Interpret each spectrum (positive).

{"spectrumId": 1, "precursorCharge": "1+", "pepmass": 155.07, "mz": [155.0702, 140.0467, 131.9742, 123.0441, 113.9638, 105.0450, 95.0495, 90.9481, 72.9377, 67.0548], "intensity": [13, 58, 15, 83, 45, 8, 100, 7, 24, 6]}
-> Main product ions: 123.0441 C7H7O2+, 95.0495 C6H7O+, 67.0548 C5H7+. Hydroxytyrosol, C8H10O3, [M+H]+, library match (level 2). SMILES OCCc1ccc(O)c(O)c1. Compound class: Benzenoids > Phenols. RT = 118 s

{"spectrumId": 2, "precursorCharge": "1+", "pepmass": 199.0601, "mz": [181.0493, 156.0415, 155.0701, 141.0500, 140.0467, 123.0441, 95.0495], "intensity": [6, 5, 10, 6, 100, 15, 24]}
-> The precursor loses CO2 (carbon dioxide) to 155.0701. [M+H]+, C9H10O5, COc1cc(C(=O)O)cc(OC)c1O, Syringic acid [level 2]. RT = 122 s

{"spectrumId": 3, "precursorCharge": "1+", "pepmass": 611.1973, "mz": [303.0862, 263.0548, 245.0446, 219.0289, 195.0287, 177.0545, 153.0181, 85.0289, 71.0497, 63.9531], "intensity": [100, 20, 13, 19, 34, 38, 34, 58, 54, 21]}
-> Peaks explained: 303.0862 C16H15O6+, 85.0289 C4H5O2+, 71.0497 C4H7O+. Putatively Hesperidin (C28H34O15, [M+H]+): COc1ccc(C2CC(=O)c3c(O)cc(OC4OC(COC5OC(C)C(O)C(O)C5O)C(O)C(O)C4O)cc3O2)cc1O Regioisomers cannot be ruled out by MS2. RT = 139 s

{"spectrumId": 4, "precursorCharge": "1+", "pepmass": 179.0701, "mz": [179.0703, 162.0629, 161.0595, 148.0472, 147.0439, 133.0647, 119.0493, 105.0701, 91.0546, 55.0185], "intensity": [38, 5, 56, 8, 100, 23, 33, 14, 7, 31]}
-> Neutral losses: H2O (water) to 161.0595, CH4O (methanol) to 147.0439. Characteristic ions: 147.0439 coumaroyl acylium. [M+H]+ of Coniferyl aldehyde (C10H10O3); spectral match. COc1cc(C=CC=O)ccc1O. RT = 140 s

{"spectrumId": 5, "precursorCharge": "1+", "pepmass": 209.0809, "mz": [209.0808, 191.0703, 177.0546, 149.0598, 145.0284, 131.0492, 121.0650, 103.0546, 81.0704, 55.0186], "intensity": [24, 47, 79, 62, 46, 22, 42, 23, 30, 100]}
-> Assigned ions: 191.0703 C11H11O3+, 177.0546 C10H9O3+, 149.0598 C9H9O2+, 55.0186 C3H3O+. C11H12O4, [M+H]+: Sinapaldehyde or an isomer (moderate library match). COc1cc(C=CC=O)cc(OC)c1O. Class: Benzenoids > Phenols. RT = 141 s

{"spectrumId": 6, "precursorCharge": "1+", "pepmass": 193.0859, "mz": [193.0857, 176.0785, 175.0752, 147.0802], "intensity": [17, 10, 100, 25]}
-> The precursor loses H2O (water) to 175.0752, CH2O2 (formic acid (or H2O + CO)) to 147.0802. [M+H]+, C11H12O3, Cc1ccc(O)c2c1CC(C)OC2=O, 5-Methylmellein [level 2]. RT = 158 s

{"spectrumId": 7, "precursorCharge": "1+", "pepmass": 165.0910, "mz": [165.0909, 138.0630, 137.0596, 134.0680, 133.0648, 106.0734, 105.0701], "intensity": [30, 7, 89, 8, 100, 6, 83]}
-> [M+H]+ of Isoeugenol (C10H12O2); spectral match. CC=Cc1ccc(O)c(OC)c1. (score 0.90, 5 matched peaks). RT = 159 s

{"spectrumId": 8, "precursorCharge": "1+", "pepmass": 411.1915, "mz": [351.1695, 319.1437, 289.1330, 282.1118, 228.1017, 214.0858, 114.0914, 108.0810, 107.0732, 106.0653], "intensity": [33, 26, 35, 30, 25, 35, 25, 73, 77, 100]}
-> Peaks explained: 108.0810 C7H10N+, 106.0653 C7H8N+. Level 2: Picraline | C23H26N2O5 | [M+H]+ | CC=C1CN2C3CC45c6ccccc6NC4(O3)C2CC1C5(COC(C)=O)C(=O)OC. Belongs to Corynanthean-type alkaloids. RT = 166 s

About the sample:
Organism: Euphorbiaceae
Mass spectrometer: Q-Exactive Plus
Preparation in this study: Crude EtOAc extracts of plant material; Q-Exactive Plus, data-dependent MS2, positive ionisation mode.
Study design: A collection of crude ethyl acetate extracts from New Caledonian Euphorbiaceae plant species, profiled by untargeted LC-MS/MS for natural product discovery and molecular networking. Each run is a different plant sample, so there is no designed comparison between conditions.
Setting: New Caledonia
Method: Q-Exactive Plus, ddMS2, positive mode
Material: plant crude extract
Extract: ethyl acetate
Title: New Caledonian Euphorbiaceae part1
Tags: euphorbiaceae, new-caledonia
